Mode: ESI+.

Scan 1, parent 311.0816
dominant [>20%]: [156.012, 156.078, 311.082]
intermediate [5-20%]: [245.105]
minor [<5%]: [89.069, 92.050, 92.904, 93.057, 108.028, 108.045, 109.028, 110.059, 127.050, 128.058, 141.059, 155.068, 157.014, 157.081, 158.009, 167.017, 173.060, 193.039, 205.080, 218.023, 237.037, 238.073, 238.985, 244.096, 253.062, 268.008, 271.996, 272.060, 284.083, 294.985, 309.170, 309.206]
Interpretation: Formula C12H14N4O4S, ion [M+H]+. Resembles Sulfadimethoxine (COc1cc(NS(=O)(=O)c2ccc(N)cc2)nc(OC)n1) but not peak for peak; possibly an isomer. The spectrum does not separate it from Sulfadoxine (COc1ncnc(NS(=O)(=O)c2ccc(N)cc2)c1OC). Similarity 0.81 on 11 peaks. tR 4.9 min.
Fragment ions: 92.050: C6H6N+ | 108.045: C6H6NO+ | 110.059: C6H8NO+ | 127.050: C5H7N2O2+ | 155.068: C6H9N3O2+• | 156.012: C6H6NO2S+ | 156.078: C6H10N3O2+ | 218.023: C6H8N3O4S+ | 245.105: C12H13N4O2+ | 311.082: precursor

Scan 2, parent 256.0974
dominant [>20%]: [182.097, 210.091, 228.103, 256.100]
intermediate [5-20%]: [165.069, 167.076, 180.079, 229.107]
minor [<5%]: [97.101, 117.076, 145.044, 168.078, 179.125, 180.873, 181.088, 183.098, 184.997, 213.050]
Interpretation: C15H14NO3+; most likely C15H13NO3 as [M+H]+. No structure assigned. (p = 0.78). tR 4.9 min.
Fragment ions: 165.069: C13H9+ | 182.097: C13H12N+ | 210.091: C14H12NO+ | 228.103: C14H14NO2+ | 256.100: precursor
Ranked candidates for C15H13NO3 [M+H]+: O=Cc1ccc2n1C(Cc1ccccc1)C(=O)OC2, p=25% | none of these, p=75%

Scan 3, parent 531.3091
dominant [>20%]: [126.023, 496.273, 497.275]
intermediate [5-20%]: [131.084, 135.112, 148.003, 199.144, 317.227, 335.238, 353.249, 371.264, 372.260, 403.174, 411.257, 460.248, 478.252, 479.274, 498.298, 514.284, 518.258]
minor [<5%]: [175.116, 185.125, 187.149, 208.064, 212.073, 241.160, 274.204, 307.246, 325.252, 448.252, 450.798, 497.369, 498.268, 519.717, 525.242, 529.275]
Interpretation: C26H47N2O7S+; most likely C26H43NO7S as [M+NH4]+. No structure assigned. (p = 0.96). tR 5.3 min.
Fragment ions: 126.023: C2H8NO3S+ | 187.149: C14H19+ | 199.144: C10H19N2O2+ | 208.064: C7H14NO4S+ | 241.160: C17H21O+ | 307.246: C20H35S+ | 325.252: C23H33O+ | 411.257: C23H39O4S+ | 460.248: C23H40O7S+• | 496.273: C26H42NO6S+ | 514.284: C26H44NO7S+
Ranked candidates for C26H43NO7S [M+NH4]+: CC(CCC(=O)NCCS(=O)(=O)O)C1CCC2C3C(=O)C(O)C4CC(O)CCC4(C)C3CCC12C (in silico), p=12% | 7-oxo-taurodeoxycholate, CC(CCC(=O)NCCS(=O)(=O)O)C1CCC2C3C(=O)CC4CC(O)CCC4(C)C3CC(O)C12C, p=7% | CC(CCC(=O)NCCS(=O)(=O)O)C1CCC23C4C(CC(O)C12C)C1(C)CCC(O)CC1CC43O, p=4% | none of these, p=77%

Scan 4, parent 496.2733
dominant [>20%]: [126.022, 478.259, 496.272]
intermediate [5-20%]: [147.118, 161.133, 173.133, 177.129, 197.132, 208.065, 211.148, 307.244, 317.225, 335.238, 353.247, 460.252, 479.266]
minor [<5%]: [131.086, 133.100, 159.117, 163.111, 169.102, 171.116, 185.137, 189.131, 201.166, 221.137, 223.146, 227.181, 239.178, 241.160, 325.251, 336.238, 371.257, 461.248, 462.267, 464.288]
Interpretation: Level 3: related to the [M+H-H2O]+ ion of taurohyocholic acid, CC(CCC(=O)NCCS(=O)(=O)O)C1CCC2C3C(O)C(O)C4CC(O)CCC4(C)C3CCC12C, with -H2 (-2.0157 Da). (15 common, 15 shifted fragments) That gives C26H42NO6S+. Treat the relationship as a lead only. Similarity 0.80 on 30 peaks. May be an in-source fragment of scan 3. tR 5.3 min.
Fragment ions: 126.022: C2H8NO3S+ | 131.086: C10H11+ | 147.118: C11H15+ | 159.117: C12H15+ | 161.133: C12H17+ | 169.102: C13H13+ | 171.116: C13H15+ | 173.133: C13H17+ | 177.129: C12H17O+ | 185.137: C11H21S+ | 189.131: C10H21OS+ | 197.132: C15H17+ | 201.166: C12H25S+ | 208.065: C7H14NO4S+ | 211.148: C16H19+ | 227.181: C17H23+ | 241.160: C17H21O+ | 317.225: C24H29+ | 335.238: C24H31O+ | 353.247: C24H33O2+ | 460.252: C26H38NO4S+ | 478.259: C26H40NO5S+ | 496.272: precursor

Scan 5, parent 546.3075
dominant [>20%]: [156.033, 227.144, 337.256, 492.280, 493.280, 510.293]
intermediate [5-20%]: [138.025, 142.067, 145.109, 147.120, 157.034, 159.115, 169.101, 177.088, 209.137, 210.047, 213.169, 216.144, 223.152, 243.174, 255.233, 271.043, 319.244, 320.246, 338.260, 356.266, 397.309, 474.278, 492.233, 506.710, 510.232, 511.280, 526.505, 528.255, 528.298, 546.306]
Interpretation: C27H48NO8S+; most likely C27H47NO8S as [M+H]+. No structure assigned. (p = 0.91). tR 5.5 min.
Fragment ions: 142.067: C7H12NS+ | 147.120: C8H19S+ | 156.033: C3H10NO4S+ | 169.101: C13H13+ | 209.137: C13H21S+ | 213.169: C13H25S+ | 223.152: C14H23S+ | 227.144: C16H19O+ | 243.174: C17H23O+ | 255.233: C16H31O2+ | 271.043: C15H11O3S+ | 337.256: C21H37OS+ | 492.280: C27H42NO5S+ | 510.293: C27H44NO6S+ | 528.298: C27H46NO7S+ | 546.306: precursor
Ranked candidates for C27H47NO8S [M+H]+: CC(CCC(=O)NC(CO)CS(=O)(=O)O)C1CCC2C3C(O)CC4CC(O)CCC4(C)C3CC(O)C12C, p=42% | CC(CCC(=O)NCC(O)CS(=O)(=O)O)C1CCC2C3C(O)CC4CC(O)CCC4(C)C3CC(O)C12C (in silico), p=6% | none of these, p=52%

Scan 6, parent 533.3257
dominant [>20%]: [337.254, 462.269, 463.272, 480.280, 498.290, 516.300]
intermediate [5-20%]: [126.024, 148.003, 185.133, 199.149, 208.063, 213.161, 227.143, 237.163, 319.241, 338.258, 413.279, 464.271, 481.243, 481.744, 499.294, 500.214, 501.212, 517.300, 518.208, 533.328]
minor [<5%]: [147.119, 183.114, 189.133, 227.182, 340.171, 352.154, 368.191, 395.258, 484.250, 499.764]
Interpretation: C26H45NO7S, [M+NH4]+: Taurocholic acid or an isomer (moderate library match). CC(CCC(=O)NCCS(=O)(=O)O)C1CCC2C3C(O)CC4CC(O)CCC4(C)C3CC(O)C12C. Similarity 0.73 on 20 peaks. tR 5.5 min.
Fragment ions: 185.133: C14H17+ | 199.149: C15H19+ | 208.063: C7H14NO4S+ | 213.161: C11H21N2O2+ | 227.143: C16H19O+ | 462.269: C26H40NO4S+ | 480.280: C26H42NO5S+ | 498.290: C26H44NO6S+ | 516.300: C26H46NO7S+ | 533.328: precursor

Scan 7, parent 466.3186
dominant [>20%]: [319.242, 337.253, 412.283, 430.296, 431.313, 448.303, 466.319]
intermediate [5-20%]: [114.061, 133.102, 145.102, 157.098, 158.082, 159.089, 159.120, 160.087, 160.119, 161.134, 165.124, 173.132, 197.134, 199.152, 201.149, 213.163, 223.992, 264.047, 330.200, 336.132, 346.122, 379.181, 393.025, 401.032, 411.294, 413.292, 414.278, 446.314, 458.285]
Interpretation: Ion formula C26H44NO6+; adduct and structure open. (p = 0.99). tR 6.0 min.
Fragment ions: 133.102: C10H13+ | 145.102: C11H13+ | 158.082: C7H12NO3+ | 173.132: C13H17+ | 201.149: C11H21O3+ | 213.163: C16H21+ | 319.242: C24H31+ | 337.253: C24H33O+ | 412.283: C26H38NO3+ | 413.292: C23H41O6+ | 430.296: C26H40NO4+ | 466.319: precursor

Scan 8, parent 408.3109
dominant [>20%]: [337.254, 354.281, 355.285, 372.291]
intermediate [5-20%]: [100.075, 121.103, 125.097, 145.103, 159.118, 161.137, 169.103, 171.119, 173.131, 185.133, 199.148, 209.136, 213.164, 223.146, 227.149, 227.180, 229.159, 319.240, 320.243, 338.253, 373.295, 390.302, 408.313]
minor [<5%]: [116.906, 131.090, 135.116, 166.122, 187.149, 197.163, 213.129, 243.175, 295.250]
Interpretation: C24H42NO4+; most likely C24H41NO4 as [M+H]+. No structure assigned. (p = 0.94). tR 6.0 min.
Fragment ions: 125.097: C8H13O+ | 159.118: C12H15+ | 166.122: C10H16NO+ | 185.133: C14H17+ | 187.149: C14H19+ | 199.148: C15H19+ | 213.164: C16H21+ | 319.240: C24H31+ | 337.254: C24H33O+ | 354.281: C24H36NO+ | 372.291: C24H38NO2+ | 390.302: C24H40NO3+ | 408.313: precursor
Ranked candidates for C24H41NO4 [M+H]+: CC(CCC(N)=O)C1CCC2C3C(O)CC4CC(O)CCC4(C)C3CC(O)C12C, p=49% | CC(CCC(=O)O)C1CCC2C3C(O)CC4CC(N)CCC4(C)C3CC(O)C12C, p=6% | CC(CCC(N)=O)C1CCC2C3C(O)C(O)C4CC(O)CCC4(C)C3CCC12C (in silico), p=3% | none of these, p=42%

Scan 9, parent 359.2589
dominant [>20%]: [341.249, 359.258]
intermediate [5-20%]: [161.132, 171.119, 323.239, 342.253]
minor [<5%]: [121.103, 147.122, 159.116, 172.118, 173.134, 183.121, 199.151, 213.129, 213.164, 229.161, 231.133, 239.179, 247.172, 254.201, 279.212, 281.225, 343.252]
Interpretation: Ion formula C23H35O3+; adduct and structure open. Possibly formed in the source. (p = 1.00). tR 6.1 min.
Fragment ions: 161.132: C12H17+ | 213.164: C16H21+ | 281.225: C21H29+ | 323.239: C23H31O+ | 341.249: C23H33O2+ | 359.258: precursor

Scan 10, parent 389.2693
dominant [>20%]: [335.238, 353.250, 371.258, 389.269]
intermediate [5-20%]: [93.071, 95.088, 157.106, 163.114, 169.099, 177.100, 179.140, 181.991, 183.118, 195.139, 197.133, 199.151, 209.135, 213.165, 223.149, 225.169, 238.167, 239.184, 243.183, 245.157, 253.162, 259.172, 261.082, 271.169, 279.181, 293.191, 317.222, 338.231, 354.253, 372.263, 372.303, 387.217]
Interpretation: Ion formula C24H37O4+; adduct and structure open. Class: Steroids and steroid derivatives. (p = 1.00). tR 6.1 min.
Fragment ions: 93.071: C7H9+ | 183.118: C14H15+ | 195.139: C12H19O2+ | 197.133: C15H17+ | 213.165: C16H21+ | 259.172: C17H23O2+ | 271.169: C18H23O2+ | 293.191: C21H25O+ | 335.238: C24H31O+ | 353.250: C24H33O2+ | 371.258: C24H35O3+ | 389.269: precursor

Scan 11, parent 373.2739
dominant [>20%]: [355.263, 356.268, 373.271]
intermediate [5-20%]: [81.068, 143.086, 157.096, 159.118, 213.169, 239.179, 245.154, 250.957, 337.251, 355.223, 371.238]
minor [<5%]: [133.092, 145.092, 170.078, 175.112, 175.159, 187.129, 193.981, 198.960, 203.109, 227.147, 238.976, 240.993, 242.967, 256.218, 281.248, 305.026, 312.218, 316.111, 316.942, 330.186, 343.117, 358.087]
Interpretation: Ion formula C24H37O3+; adduct and structure open. (p = 1.00). tR 6.6 min.
Fragment ions: 143.086: C11H11+ | 159.118: C12H15+ | 175.112: C12H15O+ | 239.179: C18H23+ | 245.154: C16H21O2+ | 337.251: C24H33O+ | 355.263: C24H35O2+ | 373.271: precursor

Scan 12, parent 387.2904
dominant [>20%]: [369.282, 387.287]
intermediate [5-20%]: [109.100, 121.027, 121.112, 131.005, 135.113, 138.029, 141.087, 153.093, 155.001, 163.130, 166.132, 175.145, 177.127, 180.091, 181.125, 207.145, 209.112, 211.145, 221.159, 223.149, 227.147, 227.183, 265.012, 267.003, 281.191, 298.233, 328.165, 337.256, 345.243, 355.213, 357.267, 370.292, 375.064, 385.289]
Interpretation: Ion formula C25H39O3+; adduct and structure open. (p = 0.91). tR 7.0 min.
Fragment ions: 109.100: C8H13+ | 177.127: C12H17O+ | 337.256: C24H33O+ | 345.243: C22H33O3+ | 369.282: C25H37O2+ | 387.287: precursor

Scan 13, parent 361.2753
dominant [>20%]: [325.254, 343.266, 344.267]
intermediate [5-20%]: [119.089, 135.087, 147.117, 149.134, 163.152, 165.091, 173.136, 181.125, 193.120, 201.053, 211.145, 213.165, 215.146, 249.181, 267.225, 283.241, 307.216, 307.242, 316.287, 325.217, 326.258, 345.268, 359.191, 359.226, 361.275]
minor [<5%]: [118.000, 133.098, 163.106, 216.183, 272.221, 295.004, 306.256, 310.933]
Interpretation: Ion formula C23H37O3+; adduct and structure open. (p = 0.96). tR 7.1 min.
Fragment ions: 147.117: C11H15+ | 165.091: C10H13O2+ | 213.165: C16H21+ | 283.241: C21H31+ | 307.242: C23H31+ | 325.254: C23H33O+ | 343.266: C23H35O2+ | 361.275: precursor

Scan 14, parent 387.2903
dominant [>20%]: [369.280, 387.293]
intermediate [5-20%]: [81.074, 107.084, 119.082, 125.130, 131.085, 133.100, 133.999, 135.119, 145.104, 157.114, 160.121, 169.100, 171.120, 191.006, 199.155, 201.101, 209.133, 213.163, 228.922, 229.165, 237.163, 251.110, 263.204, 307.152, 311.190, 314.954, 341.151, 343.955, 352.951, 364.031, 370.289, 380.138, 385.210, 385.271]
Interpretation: Ion formula C25H39O3+; adduct and structure open. (p = 0.99). tR 7.5 min.
Fragment ions: 131.085: C10H11+ | 169.100: C13H13+ | 209.133: C16H17+ | 213.163: C16H21+ | 369.280: C25H37O2+ | 370.289: C25H38O2+• | 387.293: precursor

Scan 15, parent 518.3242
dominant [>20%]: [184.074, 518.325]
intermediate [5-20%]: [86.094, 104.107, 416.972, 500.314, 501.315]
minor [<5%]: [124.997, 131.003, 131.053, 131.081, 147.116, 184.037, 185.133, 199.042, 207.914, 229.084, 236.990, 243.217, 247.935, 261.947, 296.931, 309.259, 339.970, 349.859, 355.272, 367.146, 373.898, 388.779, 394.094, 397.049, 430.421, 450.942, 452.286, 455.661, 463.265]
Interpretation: Level 3: LPC 18:3 | C26H48NO7P | [M+H]+. The chain is known only by its carbons and double bonds. tR 7.7 min.
Fragment ions: 104.107: C5H14NO+ | 184.037: C4H11NO5P+ | 184.074: C5H15NO4P+ | 185.133: C14H17+ | 229.084: C7H18O6P+ | 309.259: C23H33+ | 500.314: C26H47NO6P+ | 518.325: precursor

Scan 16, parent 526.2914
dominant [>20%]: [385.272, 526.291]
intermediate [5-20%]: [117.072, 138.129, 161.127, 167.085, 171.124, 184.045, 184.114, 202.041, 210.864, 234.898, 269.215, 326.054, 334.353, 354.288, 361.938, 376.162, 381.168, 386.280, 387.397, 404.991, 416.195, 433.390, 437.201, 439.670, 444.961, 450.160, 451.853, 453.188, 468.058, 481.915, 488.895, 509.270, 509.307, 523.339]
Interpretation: Lipid: LPE 22:6 (C27H44NO7P, [M+H]+). Double-bond position and branching are not determined. tR 7.9 min.
Fragment ions: 138.129: C9H16N+ | 167.085: C13H11+ | 269.215: C19H27N+• | 326.054: C14H15O7P+• | 386.280: C21H41NO3P+ | 416.195: C20H33O7P+• | 509.270: C27H42O7P+ | 526.291: precursor

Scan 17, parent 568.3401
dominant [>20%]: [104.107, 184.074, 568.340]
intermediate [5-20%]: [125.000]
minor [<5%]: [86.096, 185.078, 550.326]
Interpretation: LPC 22:6, C30H50NO7P, [M+H]+; lysophosphatidylcholine by its class-specific fragments. The chain is known only by its carbons and double bonds. tR 8.0 min.
Fragment ions: 104.107: C5H14NO+ | 125.000: C2H6O4P+ | 184.074: C5H15NO4P+ | 568.340: precursor

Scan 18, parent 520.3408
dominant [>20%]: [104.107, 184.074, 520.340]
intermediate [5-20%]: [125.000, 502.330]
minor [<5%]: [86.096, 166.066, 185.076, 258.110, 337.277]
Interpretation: lysophosphatidylcholine; LPC 18:2; C26H50NO7P; [M+H]+. Double-bond position and branching are not determined. tR 8.0 min.
Fragment ions: 86.096: C5H12N+ | 104.107: C5H14NO+ | 125.000: C2H6O4P+ | 184.074: C5H15NO4P+ | 502.330: C26H49NO6P+ | 520.340: precursor

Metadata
Organism or sample type: Mus musculus
MS platform: maXis
Study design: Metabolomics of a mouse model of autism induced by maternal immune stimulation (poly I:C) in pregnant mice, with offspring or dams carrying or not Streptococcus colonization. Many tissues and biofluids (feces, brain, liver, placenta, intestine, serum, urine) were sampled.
Treatment: saline, no Streptococcus
Material: liver
Study: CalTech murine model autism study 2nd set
